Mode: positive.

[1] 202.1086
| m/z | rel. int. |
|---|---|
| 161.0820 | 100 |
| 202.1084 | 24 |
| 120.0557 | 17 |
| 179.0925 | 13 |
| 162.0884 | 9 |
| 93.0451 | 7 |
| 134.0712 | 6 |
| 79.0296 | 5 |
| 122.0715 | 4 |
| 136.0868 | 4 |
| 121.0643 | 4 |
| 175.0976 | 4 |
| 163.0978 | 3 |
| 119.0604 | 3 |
Composition C10H12N5+; not identified further. (p = 0.99). Eluted at 7.4 min.
Peak formulas, by exact mass: 202.1084 precursor | 161.0820 C8H9N4+ loss of C2H3N | 134.0712 C7H8N3+ loss of C3H4N2 | 122.0715 C6H8N3+ loss of C4H4N2 | 120.0557 C6H6N3+ loss of C4H6N2 | 93.0451 C5H5N2+ | 79.0296 C4H3N2+

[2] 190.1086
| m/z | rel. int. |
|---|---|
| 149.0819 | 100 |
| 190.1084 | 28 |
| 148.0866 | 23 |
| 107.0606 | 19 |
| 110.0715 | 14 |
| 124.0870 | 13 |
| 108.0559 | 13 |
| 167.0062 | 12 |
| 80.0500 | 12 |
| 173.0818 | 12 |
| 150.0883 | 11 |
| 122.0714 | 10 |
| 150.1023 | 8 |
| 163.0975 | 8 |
Composition C9H12N5+; not identified further. (p = 0.97). Eluted at 7.4 min.
Peak formulas, by exact mass: 190.1084 precursor | 173.0818 C9H9N4+ loss of NH3 | 163.0975 C8H11N4+ loss of HCN | 150.1023 C8H12N3+ loss of CN2 | 149.0819 C7H9N4+ loss of C2H3N | 148.0866 C8H10N3+ loss of CH2N2 | 124.0870 C6H10N3+ loss of C3H2N2 | 122.0714 C6H8N3+ loss of C3H4N2 | 110.0715 C5H8N3+ loss of C4H4N2 | 108.0559 C5H6N3+ loss of C4H6N2 | 107.0606 C6H7N2+ loss of C3H5N3 | 80.0500 C5H6N+

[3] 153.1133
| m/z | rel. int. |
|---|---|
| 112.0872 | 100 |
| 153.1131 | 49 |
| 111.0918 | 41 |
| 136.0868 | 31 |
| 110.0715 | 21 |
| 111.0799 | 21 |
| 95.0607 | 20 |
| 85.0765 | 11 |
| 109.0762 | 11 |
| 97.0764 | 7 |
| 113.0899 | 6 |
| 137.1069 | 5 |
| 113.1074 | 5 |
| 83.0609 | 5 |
Composition C7H13N4+; not identified further. (p = 1.00). Eluted at 7.4 min.
Peak formulas, by exact mass: 153.1131 precursor | 136.0868 C7H10N3+ loss of NH3 | 113.1074 C6H13N2+ loss of CN2 | 112.0872 C5H10N3+ loss of C2H3N | 111.0918 C6H11N2+ loss of CH2N2 | 110.0715 C5H8N3+ loss of C2H5N | 109.0762 C6H9N2+ loss of CH4N2 | 97.0764 C5H9N2+ loss of C2H4N2 | 95.0607 C5H7N2+ loss of C2H6N2 | 85.0765 C4H9N2+ loss of C3H4N2 | 83.0609 C4H7N2+ loss of C3H6N2

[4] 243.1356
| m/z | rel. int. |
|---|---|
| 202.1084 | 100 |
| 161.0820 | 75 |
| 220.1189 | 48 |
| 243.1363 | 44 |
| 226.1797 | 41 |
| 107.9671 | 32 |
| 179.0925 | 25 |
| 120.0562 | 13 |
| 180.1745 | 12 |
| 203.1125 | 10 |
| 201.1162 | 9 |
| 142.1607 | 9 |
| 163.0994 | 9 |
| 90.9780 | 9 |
Composition C12H15N6+; not identified further. Another ion of the same compound would help confirm this. (p = 0.97). Eluted at 7.5 min.
Peak formulas, by exact mass: 243.1363 precursor | 202.1084 C10H12N5+ loss of C2H3N | 161.0820 C8H9N4+ loss of C4H6N2 | 120.0562 C6H6N3+

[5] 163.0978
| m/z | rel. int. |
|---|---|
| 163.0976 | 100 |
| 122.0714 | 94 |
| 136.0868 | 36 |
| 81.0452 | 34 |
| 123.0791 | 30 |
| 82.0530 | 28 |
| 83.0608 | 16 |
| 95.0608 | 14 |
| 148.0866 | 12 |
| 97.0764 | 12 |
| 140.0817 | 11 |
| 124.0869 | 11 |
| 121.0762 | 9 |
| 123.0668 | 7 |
Composition C8H11N4+; not identified further. (p = 1.00). Eluted at 7.5 min.
Peak formulas, by exact mass: 163.0976 precursor | 136.0868 C7H10N3+ loss of HCN | 124.0869 C6H10N3+ loss of C2HN | 122.0714 C6H8N3+ loss of C2H3N | 121.0762 C7H9N2+ loss of CH2N2 | 97.0764 C5H9N2+ loss of C3H2N2 | 95.0608 C5H7N2+ loss of C3H4N2 | 83.0608 C4H7N2+ loss of C4H4N2 | 81.0452 C4H5N2+ loss of C4H6N2

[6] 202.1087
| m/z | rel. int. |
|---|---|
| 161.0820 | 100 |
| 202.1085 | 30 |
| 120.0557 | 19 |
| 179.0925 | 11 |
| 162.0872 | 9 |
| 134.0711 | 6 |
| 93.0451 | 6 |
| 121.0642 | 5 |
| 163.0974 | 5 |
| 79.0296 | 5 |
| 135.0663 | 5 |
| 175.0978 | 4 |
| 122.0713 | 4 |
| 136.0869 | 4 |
Composition C10H12N5+; not identified further. (p = 0.99). Eluted at 7.5 min.
Peak formulas, by exact mass: 202.1085 precursor | 175.0978 C9H11N4+ loss of HCN | 163.0974 C8H11N4+ loss of C2HN | 161.0820 C8H9N4+ loss of C2H3N | 135.0663 C6H7N4+ loss of C4H5N | 134.0711 C7H8N3+ loss of C3H4N2 | 122.0713 C6H8N3+ loss of C4H4N2 | 120.0557 C6H6N3+ loss of C4H6N2 | 93.0451 C5H5N2+ | 79.0296 C4H3N2+

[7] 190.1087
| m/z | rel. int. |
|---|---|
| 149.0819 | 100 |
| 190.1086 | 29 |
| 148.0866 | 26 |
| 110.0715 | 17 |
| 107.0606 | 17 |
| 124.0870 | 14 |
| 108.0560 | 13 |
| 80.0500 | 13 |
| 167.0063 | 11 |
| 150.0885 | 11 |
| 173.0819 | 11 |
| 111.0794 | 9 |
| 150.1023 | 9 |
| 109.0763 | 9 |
Composition C9H12N5+; not identified further. (p = 0.97). Eluted at 7.5 min.
Peak formulas, by exact mass: 190.1086 precursor | 173.0819 C9H9N4+ loss of NH3 | 150.1023 C8H12N3+ loss of CN2 | 149.0819 C7H9N4+ loss of C2H3N | 148.0866 C8H10N3+ loss of CH2N2 | 124.0870 C6H10N3+ loss of C3H2N2 | 110.0715 C5H8N3+ loss of C4H4N2 | 109.0763 C6H9N2+ loss of C3H3N3 | 108.0560 C5H6N3+ loss of C4H6N2 | 107.0606 C6H7N2+ loss of C3H5N3 | 80.0500 C5H6N+

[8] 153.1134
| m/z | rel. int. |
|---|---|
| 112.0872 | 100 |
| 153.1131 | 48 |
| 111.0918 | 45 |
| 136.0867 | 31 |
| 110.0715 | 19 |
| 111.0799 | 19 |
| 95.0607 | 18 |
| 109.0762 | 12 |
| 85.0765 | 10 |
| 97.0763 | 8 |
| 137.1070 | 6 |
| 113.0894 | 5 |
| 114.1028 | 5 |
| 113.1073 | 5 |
Composition C7H13N4+; not identified further. (p = 1.00). Eluted at 7.5 min.
Peak formulas, by exact mass: 153.1131 precursor | 136.0867 C7H10N3+ loss of NH3 | 114.1028 C5H12N3+ loss of C2HN | 113.1073 C6H13N2+ loss of CN2 | 112.0872 C5H10N3+ loss of C2H3N | 111.0918 C6H11N2+ loss of CH2N2 | 110.0715 C5H8N3+ loss of C2H5N | 109.0762 C6H9N2+ loss of CH4N2 | 97.0763 C5H9N2+ loss of C2H4N2 | 95.0607 C5H7N2+ loss of C2H6N2 | 85.0765 C4H9N2+ loss of C3H4N2

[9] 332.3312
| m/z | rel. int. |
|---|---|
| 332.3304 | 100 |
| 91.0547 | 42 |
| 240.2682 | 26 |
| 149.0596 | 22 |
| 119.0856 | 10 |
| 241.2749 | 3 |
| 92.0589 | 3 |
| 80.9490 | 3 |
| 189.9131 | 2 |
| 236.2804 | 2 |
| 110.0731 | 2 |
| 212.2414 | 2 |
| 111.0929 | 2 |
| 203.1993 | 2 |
Composition C23H42N+; not identified further. Class: Benzene and substituted derivatives. (p = 1.00). Eluted at 7.5 min.
Peak formulas, by exact mass: 332.3304 precursor | 240.2682 C16H34N+ loss of C7H8 | 119.0856 C9H11+ | 91.0547 C7H7+

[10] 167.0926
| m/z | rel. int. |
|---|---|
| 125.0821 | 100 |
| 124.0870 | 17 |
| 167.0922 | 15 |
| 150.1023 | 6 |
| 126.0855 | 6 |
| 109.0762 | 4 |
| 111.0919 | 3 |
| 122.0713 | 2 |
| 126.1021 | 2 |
Composition C7H11N4O+; not identified further. Class: Organonitrogen compounds. (p = 0.98). Eluted at 7.6 min.
Peak formulas, by exact mass: 167.0922 precursor | 125.0821 C5H9N4+ loss of C2H2O | 124.0870 C6H10N3+ loss of HNCO | 109.0762 C6H9N2+ loss of CH2N2O

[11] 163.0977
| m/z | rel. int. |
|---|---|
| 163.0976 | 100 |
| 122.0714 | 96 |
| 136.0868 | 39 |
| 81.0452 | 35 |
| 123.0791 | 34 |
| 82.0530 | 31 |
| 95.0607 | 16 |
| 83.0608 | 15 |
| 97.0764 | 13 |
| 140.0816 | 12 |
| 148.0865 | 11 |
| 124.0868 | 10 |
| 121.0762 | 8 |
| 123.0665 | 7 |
Composition C8H11N4+; not identified further. (p = 1.00). Eluted at 7.6 min.
Peak formulas, by exact mass: 163.0976 precursor | 136.0868 C7H10N3+ loss of HCN | 124.0868 C6H10N3+ loss of C2HN | 122.0714 C6H8N3+ loss of C2H3N | 121.0762 C7H9N2+ loss of CH2N2 | 97.0764 C5H9N2+ loss of C3H2N2 | 95.0607 C5H7N2+ loss of C3H4N2 | 83.0608 C4H7N2+ loss of C4H4N2 | 81.0452 C4H5N2+ loss of C4H6N2

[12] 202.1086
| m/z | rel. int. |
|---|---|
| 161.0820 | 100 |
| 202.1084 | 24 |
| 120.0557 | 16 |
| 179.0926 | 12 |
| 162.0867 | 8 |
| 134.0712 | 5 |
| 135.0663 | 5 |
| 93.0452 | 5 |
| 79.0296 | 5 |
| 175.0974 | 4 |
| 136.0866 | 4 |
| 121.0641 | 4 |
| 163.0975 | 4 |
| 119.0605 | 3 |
Composition C10H12N5+; not identified further. (p = 0.99). Eluted at 7.6 min.
Peak formulas, by exact mass: 202.1084 precursor | 175.0974 C9H11N4+ loss of HCN | 161.0820 C8H9N4+ loss of C2H3N | 135.0663 C6H7N4+ loss of C4H5N | 134.0712 C7H8N3+ loss of C3H4N2 | 120.0557 C6H6N3+ loss of C4H6N2 | 93.0452 C5H5N2+ | 79.0296 C4H3N2+

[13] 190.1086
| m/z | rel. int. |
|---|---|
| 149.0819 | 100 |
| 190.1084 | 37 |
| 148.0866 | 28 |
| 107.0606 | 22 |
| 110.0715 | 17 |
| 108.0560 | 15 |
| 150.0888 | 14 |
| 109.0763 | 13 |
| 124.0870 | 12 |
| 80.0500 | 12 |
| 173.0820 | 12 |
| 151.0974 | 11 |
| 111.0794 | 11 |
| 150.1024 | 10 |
Composition C9H12N5+; not identified further. (p = 0.97). Eluted at 7.6 min.
Peak formulas, by exact mass: 190.1084 precursor | 173.0820 C9H9N4+ loss of NH3 | 151.0974 C7H11N4+ loss of C2HN | 150.1024 C8H12N3+ loss of CN2 | 149.0819 C7H9N4+ loss of C2H3N | 148.0866 C8H10N3+ loss of CH2N2 | 124.0870 C6H10N3+ loss of C3H2N2 | 110.0715 C5H8N3+ loss of C4H4N2 | 109.0763 C6H9N2+ loss of C3H3N3 | 108.0560 C5H6N3+ loss of C4H6N2 | 107.0606 C6H7N2+ loss of C3H5N3 | 80.0500 C5H6N+

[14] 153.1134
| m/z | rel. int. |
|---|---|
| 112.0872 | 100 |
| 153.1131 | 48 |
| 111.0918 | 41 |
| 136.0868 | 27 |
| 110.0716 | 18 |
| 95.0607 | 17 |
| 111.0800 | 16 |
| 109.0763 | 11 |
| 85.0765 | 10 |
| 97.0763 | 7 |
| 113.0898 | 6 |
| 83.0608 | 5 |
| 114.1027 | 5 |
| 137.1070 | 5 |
Composition C7H13N4+; not identified further. (p = 1.00). Eluted at 7.6 min.
Peak formulas, by exact mass: 153.1131 precursor | 136.0868 C7H10N3+ loss of NH3 | 114.1027 C5H12N3+ loss of C2HN | 112.0872 C5H10N3+ loss of C2H3N | 111.0918 C6H11N2+ loss of CH2N2 | 110.0716 C5H8N3+ loss of C2H5N | 109.0763 C6H9N2+ loss of CH4N2 | 97.0763 C5H9N2+ loss of C2H4N2 | 95.0607 C5H7N2+ loss of C2H6N2 | 85.0765 C4H9N2+ loss of C3H4N2 | 83.0608 C4H7N2+ loss of C3H6N2

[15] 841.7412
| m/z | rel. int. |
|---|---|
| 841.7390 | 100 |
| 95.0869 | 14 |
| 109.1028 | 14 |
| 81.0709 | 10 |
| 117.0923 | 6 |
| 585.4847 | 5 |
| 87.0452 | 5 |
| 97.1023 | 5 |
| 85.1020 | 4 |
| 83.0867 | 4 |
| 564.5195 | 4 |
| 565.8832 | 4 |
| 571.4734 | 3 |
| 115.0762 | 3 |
No annotation. Eluted at 7.7 min.

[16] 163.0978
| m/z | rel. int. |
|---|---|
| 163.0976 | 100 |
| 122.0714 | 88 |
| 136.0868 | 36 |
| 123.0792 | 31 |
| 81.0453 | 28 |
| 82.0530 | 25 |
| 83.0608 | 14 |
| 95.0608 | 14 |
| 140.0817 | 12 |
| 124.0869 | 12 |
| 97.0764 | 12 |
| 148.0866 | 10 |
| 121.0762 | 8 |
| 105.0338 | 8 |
Composition C8H11N4+; not identified further. (p = 1.00). Eluted at 7.7 min.
Peak formulas, by exact mass: 163.0976 precursor | 136.0868 C7H10N3+ loss of HCN | 124.0869 C6H10N3+ loss of C2HN | 122.0714 C6H8N3+ loss of C2H3N | 121.0762 C7H9N2+ loss of CH2N2 | 97.0764 C5H9N2+ loss of C3H2N2 | 95.0608 C5H7N2+ loss of C3H4N2 | 83.0608 C4H7N2+ loss of C4H4N2 | 81.0453 C4H5N2+ loss of C4H6N2

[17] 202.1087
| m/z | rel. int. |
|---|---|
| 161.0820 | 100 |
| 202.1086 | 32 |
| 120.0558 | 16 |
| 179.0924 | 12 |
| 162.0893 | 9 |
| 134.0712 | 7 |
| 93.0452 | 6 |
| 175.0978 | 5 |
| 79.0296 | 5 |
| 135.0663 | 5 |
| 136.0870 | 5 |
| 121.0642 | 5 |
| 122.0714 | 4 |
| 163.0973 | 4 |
Composition C10H12N5+; not identified further. (p = 0.99). Eluted at 7.7 min.
Peak formulas, by exact mass: 202.1086 precursor | 175.0978 C9H11N4+ loss of HCN | 161.0820 C8H9N4+ loss of C2H3N | 136.0870 C7H10N3+ loss of C3H2N2 | 135.0663 C6H7N4+ loss of C4H5N | 134.0712 C7H8N3+ loss of C3H4N2 | 120.0558 C6H6N3+ loss of C4H6N2 | 93.0452 C5H5N2+ | 79.0296 C4H3N2+

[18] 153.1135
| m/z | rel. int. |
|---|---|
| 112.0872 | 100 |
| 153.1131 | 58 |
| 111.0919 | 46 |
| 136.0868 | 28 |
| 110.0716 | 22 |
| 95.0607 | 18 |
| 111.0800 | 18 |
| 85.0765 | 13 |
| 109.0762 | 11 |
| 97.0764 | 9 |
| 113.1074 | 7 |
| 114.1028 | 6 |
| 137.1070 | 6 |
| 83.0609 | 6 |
Composition C7H13N4+; not identified further. (p = 1.00). Eluted at 7.7 min.
Peak formulas, by exact mass: 153.1131 precursor | 136.0868 C7H10N3+ loss of NH3 | 114.1028 C5H12N3+ loss of C2HN | 113.1074 C6H13N2+ loss of CN2 | 112.0872 C5H10N3+ loss of C2H3N | 111.0919 C6H11N2+ loss of CH2N2 | 110.0716 C5H8N3+ loss of C2H5N | 109.0762 C6H9N2+ loss of CH4N2 | 97.0764 C5H9N2+ loss of C2H4N2 | 95.0607 C5H7N2+ loss of C2H6N2 | 85.0765 C4H9N2+ loss of C3H4N2 | 83.0609 C4H7N2+ loss of C3H6N2

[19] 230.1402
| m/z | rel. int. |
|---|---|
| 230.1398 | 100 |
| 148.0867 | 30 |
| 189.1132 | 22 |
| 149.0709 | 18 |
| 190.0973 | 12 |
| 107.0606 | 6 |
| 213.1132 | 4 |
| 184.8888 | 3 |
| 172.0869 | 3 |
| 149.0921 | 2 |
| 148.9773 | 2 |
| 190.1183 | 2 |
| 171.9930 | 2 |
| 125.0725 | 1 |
Composition C12H16N5+; not identified further. (p = 0.94). Eluted at 7.8 min.
Peak formulas, by exact mass: 230.1398 precursor | 213.1132 C12H13N4+ loss of NH3 | 189.1132 C10H13N4+ loss of C2H3N | 172.0869 C10H10N3+ loss of C2H6N2 | 148.0867 C8H10N3+ loss of C4H6N2 | 107.0606 C6H7N2+

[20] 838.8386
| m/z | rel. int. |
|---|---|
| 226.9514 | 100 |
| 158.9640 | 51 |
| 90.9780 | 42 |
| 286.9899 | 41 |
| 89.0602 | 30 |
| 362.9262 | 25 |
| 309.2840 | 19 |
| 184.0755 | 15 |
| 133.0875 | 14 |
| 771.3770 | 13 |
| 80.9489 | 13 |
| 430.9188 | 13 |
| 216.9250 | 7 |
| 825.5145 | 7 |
No confident match or formula. Eluted at 7.8 min.

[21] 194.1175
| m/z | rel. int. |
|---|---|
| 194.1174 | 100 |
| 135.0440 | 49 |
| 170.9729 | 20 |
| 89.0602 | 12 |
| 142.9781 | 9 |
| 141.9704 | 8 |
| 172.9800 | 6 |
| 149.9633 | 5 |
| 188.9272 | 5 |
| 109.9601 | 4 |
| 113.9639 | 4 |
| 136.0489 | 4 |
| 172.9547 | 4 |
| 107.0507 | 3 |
Composition C11H16NO2+; not identified further. (p = 0.90). Eluted at 8.5 min.
Peak formulas, by exact mass: 194.1174 precursor | 135.0440 C8H7O2+ loss of C3H9N

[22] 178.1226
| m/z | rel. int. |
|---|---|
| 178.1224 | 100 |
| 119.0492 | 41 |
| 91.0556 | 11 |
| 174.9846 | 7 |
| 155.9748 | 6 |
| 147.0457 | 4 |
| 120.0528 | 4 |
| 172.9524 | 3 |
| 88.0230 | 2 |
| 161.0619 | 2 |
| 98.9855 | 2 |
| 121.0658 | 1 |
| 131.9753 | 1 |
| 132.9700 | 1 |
Composition C11H16NO+; not identified further. (p = 1.00). Eluted at 8.6 min.
Peak formulas, by exact mass: 178.1224 precursor | 119.0492 C8H7O+ loss of C3H9N

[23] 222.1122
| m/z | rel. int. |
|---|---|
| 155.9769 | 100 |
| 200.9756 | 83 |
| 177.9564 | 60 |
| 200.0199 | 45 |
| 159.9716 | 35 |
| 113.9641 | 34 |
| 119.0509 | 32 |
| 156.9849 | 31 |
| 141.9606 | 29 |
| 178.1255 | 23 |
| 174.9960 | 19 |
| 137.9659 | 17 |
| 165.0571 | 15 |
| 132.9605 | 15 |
Not annotated. Eluted at 8.7 min.

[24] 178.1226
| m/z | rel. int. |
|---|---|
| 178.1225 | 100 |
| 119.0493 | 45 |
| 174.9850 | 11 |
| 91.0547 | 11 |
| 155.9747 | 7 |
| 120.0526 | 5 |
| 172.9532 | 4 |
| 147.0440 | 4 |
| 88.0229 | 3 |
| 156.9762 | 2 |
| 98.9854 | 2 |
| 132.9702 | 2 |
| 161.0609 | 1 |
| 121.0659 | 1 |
Composition C11H16NO+; not identified further. (p = 1.00). Eluted at 8.7 min.
Peak formulas, by exact mass: 178.1225 precursor | 119.0493 C8H7O+ loss of C3H9N | 91.0547 C7H7+ loss of C4H9NO

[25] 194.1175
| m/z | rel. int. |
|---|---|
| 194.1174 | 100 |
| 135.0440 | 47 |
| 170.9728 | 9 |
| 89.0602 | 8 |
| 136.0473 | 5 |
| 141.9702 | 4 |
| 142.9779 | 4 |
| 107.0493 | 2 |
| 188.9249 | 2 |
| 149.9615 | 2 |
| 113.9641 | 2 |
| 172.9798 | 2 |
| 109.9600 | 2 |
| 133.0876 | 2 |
Composition C11H16NO2+; not identified further. (p = 0.99). Eluted at 8.7 min.
Peak formulas, by exact mass: 194.1174 precursor | 135.0440 C8H7O2+ loss of C3H9N | 107.0493 C7H7O+ loss of C4H9NO

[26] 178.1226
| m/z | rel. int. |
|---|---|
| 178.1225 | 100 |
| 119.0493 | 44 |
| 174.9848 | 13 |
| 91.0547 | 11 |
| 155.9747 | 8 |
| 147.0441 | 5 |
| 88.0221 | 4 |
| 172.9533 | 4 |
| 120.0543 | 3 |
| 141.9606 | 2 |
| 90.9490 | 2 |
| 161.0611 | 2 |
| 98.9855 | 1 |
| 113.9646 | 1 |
Composition C11H16NO+; not identified further. (p = 1.00). Eluted at 8.8 min.
Peak formulas, by exact mass: 178.1225 precursor | 119.0493 C8H7O+ loss of C3H9N | 91.0547 C7H7+ loss of C4H9NO

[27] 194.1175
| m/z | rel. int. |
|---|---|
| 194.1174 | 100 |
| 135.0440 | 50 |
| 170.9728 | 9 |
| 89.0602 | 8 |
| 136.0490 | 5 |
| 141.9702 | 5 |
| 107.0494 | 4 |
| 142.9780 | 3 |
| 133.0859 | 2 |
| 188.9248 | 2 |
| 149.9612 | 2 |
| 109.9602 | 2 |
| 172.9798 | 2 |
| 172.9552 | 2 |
Composition C11H16NO2+; not identified further. (p = 0.99). Eluted at 8.8 min.
Peak formulas, by exact mass: 194.1174 precursor | 135.0440 C8H7O2+ loss of C3H9N | 107.0494 C7H7O+ loss of C4H9NO

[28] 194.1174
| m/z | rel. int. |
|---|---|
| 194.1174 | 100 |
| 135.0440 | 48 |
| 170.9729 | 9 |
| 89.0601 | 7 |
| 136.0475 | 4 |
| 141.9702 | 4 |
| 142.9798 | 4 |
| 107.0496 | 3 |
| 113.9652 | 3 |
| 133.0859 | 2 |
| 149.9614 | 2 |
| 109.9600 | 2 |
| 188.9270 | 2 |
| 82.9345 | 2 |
Composition C11H16NO2+; not identified further. (p = 0.99). Eluted at 9.0 min.
Peak formulas, by exact mass: 194.1174 precursor | 135.0440 C8H7O2+ loss of C3H9N | 107.0496 C7H7O+ loss of C4H9NO

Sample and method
Listed for the study as a whole: Homo sapiens, environmental samples
Instrument: Orbitrap (Q-Exactive)
Study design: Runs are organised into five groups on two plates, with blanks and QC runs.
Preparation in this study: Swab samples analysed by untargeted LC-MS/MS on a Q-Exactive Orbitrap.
Material: swab
